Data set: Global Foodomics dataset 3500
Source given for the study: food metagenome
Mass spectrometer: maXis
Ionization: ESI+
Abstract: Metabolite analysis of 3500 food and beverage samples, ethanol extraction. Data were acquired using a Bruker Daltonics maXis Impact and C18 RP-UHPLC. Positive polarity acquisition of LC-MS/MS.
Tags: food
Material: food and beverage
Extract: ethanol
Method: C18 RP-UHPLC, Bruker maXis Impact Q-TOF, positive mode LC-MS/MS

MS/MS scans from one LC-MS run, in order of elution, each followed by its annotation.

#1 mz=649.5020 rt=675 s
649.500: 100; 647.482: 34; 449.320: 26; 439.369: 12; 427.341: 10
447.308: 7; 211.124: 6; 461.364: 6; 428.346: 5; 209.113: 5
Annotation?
Unassigned.

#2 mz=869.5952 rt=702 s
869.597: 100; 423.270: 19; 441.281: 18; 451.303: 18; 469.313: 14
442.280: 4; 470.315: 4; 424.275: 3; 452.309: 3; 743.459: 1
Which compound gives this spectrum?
Unknown.

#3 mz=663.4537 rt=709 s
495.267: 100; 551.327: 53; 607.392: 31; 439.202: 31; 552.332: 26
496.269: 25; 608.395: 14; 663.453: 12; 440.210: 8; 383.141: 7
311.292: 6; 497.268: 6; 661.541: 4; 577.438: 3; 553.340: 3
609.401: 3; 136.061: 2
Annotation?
Neutral formula C42H63O4P ([M+H]+); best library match Tris(2,4-di-tert-butylphenyl)phosphate, SMILES c1c(C(C)(C)C)ccc(OP(=O)(Oc2ccc(C(C)(C)C)cc2C(C)(C)C)Oc2ccc(C(C)(C)C)cc2C(C)(C)C)c1C(C)(C)C. Belongs to Organic phosphoric acids and derivatives.
Assigned peaks: 383.141 C22H24O4P+; 439.202 C26H32O4P+; 495.267 C30H40O4P+; 551.327 C34H48O4P+; 553.340 C34H50O4P+; 607.392 C38H56O4P+ loss of C4H8; 663.453 C42H64O4P+ (precursor)

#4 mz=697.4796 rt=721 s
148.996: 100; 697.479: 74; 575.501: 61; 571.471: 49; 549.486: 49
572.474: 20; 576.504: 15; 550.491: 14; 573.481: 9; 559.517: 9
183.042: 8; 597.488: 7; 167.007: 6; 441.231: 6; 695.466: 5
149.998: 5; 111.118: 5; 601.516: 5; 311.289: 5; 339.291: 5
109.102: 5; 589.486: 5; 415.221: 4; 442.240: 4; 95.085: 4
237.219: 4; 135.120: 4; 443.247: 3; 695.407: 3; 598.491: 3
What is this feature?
[M+Na]+ of C37H71O8P: CCCCCCC=CCCCCCCCC(=O)OC(COC(=O)CCCCCCCCCCCCCCC)COP(=O)(O)OCC, or an isomer much like it. Class: Glycerophospholipids.
Assigned peaks: 95.085 C7H11+; 148.996 C2H7NaO4P+; 167.007 C2H9NaO5P+; 311.289 C20H39O2+; 441.231 C21H39NaO6P+; 573.481 C35H66NaO4+; 575.501 C35H68NaO4+; 589.486 C34H70O5P+; 601.516 C37H70NaO4+ loss of HO4P; 697.479 C37H71NaO8P+ (precursor)
Ranked candidates for C37H71O8P [M+Na]+: CCCCCCC=CCCCCCCCC(=O)OC(COC(=O)CCCCCCCCCCCCCCC)COP(=O)(O)OCC: 40%; CCCCCCCCC=CCCCCCCCC(=O)OC(COC(=O)CCCCCCCCCCCCC)COP(=O)(O)OCC: 6%; CCCCC=CCCCCCCCC(=O)OC(COC(=O)CCCCCCCCCCCCCCCCC)COP(=O)(O)OCC: 5%; CCCCCC=CCCCCCCCC(=O)OC(COC(=O)CCCCCCCCCCCCCCCC)COP(=O)(O)OCC: 3%; other: 46%

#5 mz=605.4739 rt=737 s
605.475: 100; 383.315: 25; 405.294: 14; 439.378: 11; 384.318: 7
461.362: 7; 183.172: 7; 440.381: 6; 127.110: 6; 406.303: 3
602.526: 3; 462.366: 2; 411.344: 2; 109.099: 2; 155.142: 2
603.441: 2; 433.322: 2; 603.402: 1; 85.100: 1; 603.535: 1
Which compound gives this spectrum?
Ion C35H66NaO6+, likely [M+Na]+ of C35H66O6; structure open. Class: Glycerolipids.
Assigned peaks: 85.100 C6H13+; 127.110 C8H15O+; 155.142 C10H19O+; 183.172 C12H23O+; 383.315 C23H43O4+; 405.294 C23H42NaO4+; 433.322 C25H46NaO4+; 439.378 C27H51O4+; 605.475 C35H66NaO6+ (precursor)

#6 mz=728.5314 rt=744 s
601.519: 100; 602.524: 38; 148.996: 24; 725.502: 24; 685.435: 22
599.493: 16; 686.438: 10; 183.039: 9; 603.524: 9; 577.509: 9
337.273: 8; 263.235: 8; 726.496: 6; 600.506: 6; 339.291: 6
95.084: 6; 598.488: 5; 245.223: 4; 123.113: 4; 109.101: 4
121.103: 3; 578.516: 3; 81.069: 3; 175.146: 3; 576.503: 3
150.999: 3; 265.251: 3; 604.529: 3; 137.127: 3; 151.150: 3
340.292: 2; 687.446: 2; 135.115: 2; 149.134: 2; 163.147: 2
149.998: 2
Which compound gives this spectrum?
Unassigned.

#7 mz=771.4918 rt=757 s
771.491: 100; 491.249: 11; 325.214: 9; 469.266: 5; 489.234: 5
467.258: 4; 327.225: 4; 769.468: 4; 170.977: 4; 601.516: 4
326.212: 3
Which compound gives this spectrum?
Unknown.

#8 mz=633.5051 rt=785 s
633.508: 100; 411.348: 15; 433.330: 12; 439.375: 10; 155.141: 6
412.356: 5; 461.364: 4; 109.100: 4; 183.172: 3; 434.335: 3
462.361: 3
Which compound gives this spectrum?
Ion C37H70NaO6+, likely [M+Na]+ of C37H70O6; structure open. Class: Glycerolipids.
Assigned peaks: 109.100 C8H13+; 155.141 C10H19O+; 183.172 C12H23O+; 411.348 C25H47O4+; 433.330 C25H46NaO4+; 633.508 C37H70NaO6+ (precursor)
